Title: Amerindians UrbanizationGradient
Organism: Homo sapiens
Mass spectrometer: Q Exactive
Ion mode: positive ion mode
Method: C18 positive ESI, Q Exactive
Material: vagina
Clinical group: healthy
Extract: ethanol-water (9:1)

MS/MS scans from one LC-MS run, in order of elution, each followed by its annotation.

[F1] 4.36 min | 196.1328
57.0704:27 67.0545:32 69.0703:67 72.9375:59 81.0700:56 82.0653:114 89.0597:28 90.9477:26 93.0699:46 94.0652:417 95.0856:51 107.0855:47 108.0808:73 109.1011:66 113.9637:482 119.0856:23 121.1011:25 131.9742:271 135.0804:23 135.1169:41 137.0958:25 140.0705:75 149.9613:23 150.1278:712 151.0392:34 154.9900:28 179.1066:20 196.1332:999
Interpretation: Ion formula C11H18NO2+; adduct and structure open.
Assigned peaks: m/z 67.0545 C5H7+ loss of C6H11NO2 | m/z 69.0703 C5H9+ loss of C6H9NO2 | m/z 81.0700 C6H9+ loss of C5H9NO2 | m/z 82.0653 C5H8N+ loss of C6H10O2 | m/z 93.0699 C7H9+ loss of C4H9NO2 | m/z 94.0652 C6H8N+ loss of C5H10O2 | m/z 95.0856 C7H11+ loss of C4H7NO2 | m/z 107.0855 C8H11+ loss of C3H7NO2 | m/z 108.0808 C7H10N+ loss of C4H8O2 | m/z 109.1011 C8H13+ loss of C3H5NO2 | m/z 135.1169 C10H15+ loss of CH3NO2 | m/z 140.0705 C7H10NO2+ loss of C4H8 | m/z 150.1278 C10H16N+ loss of CH2O2 | m/z 196.1332 C11H18NO2+ (precursor)

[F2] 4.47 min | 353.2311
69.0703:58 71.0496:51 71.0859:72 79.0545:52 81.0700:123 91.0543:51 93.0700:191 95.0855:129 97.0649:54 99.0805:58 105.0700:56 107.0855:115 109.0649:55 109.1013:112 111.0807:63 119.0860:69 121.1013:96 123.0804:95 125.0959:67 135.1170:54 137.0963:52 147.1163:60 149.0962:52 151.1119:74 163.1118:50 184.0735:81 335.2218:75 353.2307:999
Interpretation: Formula only (level 4): ion C20H33O5+; adduct uncertain.
Assigned peaks: m/z 69.0703 C5H9+ | m/z 71.0496 C4H7O+ | m/z 71.0859 C5H11+ | m/z 79.0545 C6H7+ | m/z 81.0700 C6H9+ | m/z 91.0543 C7H7+ | m/z 93.0700 C7H9+ | m/z 95.0855 C7H11+ | m/z 97.0649 C6H9O+ | m/z 99.0805 C6H11O+ | m/z 105.0700 C8H9+ | m/z 107.0855 C8H11+ | m/z 109.0649 C7H9O+ | m/z 109.1013 C8H13+ | m/z 111.0807 C7H11O+ | m/z 119.0860 C9H11+ | m/z 135.1170 C10H15+ | m/z 137.0963 C9H13O+ | m/z 147.1163 C11H15+ | m/z 149.0962 C10H13O+ | m/z 151.1119 C10H15O+ | m/z 163.1118 C11H15O+ loss of C9H18O4 | m/z 184.0735 C9H12O4+• | m/z 335.2218 C20H31O4+ loss of H2O | m/z 353.2307 C20H33O5+ (precursor)

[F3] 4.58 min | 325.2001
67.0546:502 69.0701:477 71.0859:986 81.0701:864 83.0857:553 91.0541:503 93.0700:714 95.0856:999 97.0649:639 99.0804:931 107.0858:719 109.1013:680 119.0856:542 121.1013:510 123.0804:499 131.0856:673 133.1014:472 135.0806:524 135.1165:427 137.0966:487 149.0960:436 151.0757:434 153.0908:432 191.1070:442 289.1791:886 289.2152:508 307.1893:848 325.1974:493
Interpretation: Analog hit: FA 18:3;O2 | [M+H-H2O]+ | delta +31.9898 | +O2. 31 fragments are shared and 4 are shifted. That gives C18H29O5+. The scaffold is a hypothesis.
Assigned peaks: m/z 67.0546 C5H7+ | m/z 69.0701 C5H9+ | m/z 71.0859 C5H11+ | m/z 81.0701 C6H9+ | m/z 83.0857 C6H11+ | m/z 91.0541 C7H7+ | m/z 93.0700 C7H9+ | m/z 95.0856 C7H11+ | m/z 97.0649 C6H9O+ | m/z 99.0804 C6H11O+ | m/z 107.0858 C8H11+ | m/z 109.1013 C8H13+ | m/z 119.0856 C9H11+ | m/z 131.0856 C10H11+ loss of C8H18O5 | m/z 135.0806 C9H11O+ loss of C9H18O4 | m/z 135.1165 C10H15+ loss of C8H14O5 | m/z 137.0966 C9H13O+ loss of C9H16O4 | m/z 149.0960 C10H13O+ loss of C8H16O4 | m/z 151.0757 C9H11O2+ loss of C9H18O3 | m/z 153.0908 C9H13O2+ loss of C9H16O3 | m/z 191.1070 C12H15O2+ loss of C6H14O3 | m/z 307.1893 C18H27O4+ loss of H2O | m/z 325.1974 C18H29O5+ (precursor)

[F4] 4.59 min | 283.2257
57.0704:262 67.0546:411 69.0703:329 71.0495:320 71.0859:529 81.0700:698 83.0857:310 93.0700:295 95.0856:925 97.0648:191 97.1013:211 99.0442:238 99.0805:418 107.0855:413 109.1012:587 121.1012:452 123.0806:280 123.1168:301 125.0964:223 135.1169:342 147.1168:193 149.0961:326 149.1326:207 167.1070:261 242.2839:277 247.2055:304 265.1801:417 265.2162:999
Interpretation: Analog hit: FA 16:1 | [M+H-H2O]+ | delta +46.0055 | +CH2O2. (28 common, 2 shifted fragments) That gives C17H31O3+. Treat the relationship as a lead only.
Assigned peaks: m/z 57.0704 C4H9+ | m/z 67.0546 C5H7+ | m/z 69.0703 C5H9+ | m/z 71.0495 C4H7O+ | m/z 71.0859 C5H11+ | m/z 81.0700 C6H9+ | m/z 83.0857 C6H11+ | m/z 93.0700 C7H9+ loss of C10H22O3 | m/z 95.0856 C7H11+ loss of C10H20O3 | m/z 97.0648 C6H9O+ loss of C11H22O2 | m/z 97.1013 C7H13+ loss of C10H18O3 | m/z 99.0805 C6H11O+ loss of C11H20O2 | m/z 107.0855 C8H11+ loss of C9H20O3 | m/z 109.1012 C8H13+ loss of C9H18O3 | m/z 123.1168 C9H15+ loss of C8H16O3 | m/z 135.1169 C10H15+ loss of C7H16O3 | m/z 149.1326 C11H17+ loss of C6H14O3 | m/z 167.1070 C10H15O2+ loss of C7H16O | m/z 265.2162 C17H29O2+ loss of H2O

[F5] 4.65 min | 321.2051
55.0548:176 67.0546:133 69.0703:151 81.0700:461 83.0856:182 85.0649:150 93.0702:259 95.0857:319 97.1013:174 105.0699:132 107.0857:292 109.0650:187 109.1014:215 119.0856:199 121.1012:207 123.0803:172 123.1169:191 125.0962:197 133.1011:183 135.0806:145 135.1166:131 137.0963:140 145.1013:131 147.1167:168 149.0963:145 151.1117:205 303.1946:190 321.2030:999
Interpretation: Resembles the [M+H-H2O]+ spectrum of FA 18:3;O2 (m/z 293.2111); the precursor differs by +CO. 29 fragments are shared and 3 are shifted. That gives C19H29O4+. Treat the relationship as a lead only.
Assigned peaks: m/z 55.0548 C4H7+ | m/z 67.0546 C5H7+ | m/z 69.0703 C5H9+ | m/z 81.0700 C6H9+ | m/z 83.0856 C6H11+ | m/z 85.0649 C5H9O+ | m/z 93.0702 C7H9+ | m/z 95.0857 C7H11+ | m/z 97.1013 C7H13+ | m/z 105.0699 C8H9+ | m/z 107.0857 C8H11+ | m/z 109.0650 C7H9O+ | m/z 109.1014 C8H13+ | m/z 119.0856 C9H11+ | m/z 123.1169 C9H15+ loss of C10H14O4 | m/z 135.0806 C9H11O+ loss of C10H18O3 | m/z 135.1166 C10H15+ loss of C9H14O4 | m/z 137.0963 C9H13O+ loss of C10H16O3 | m/z 145.1013 C11H13+ loss of C8H16O4 | m/z 147.1167 C11H15+ loss of C8H14O4 | m/z 149.0963 C10H13O+ loss of C9H16O3 | m/z 151.1117 C10H15O+ loss of C9H14O3 | m/z 303.1946 C19H27O3+ loss of H2O | m/z 321.2030 C19H29O4+ (precursor)
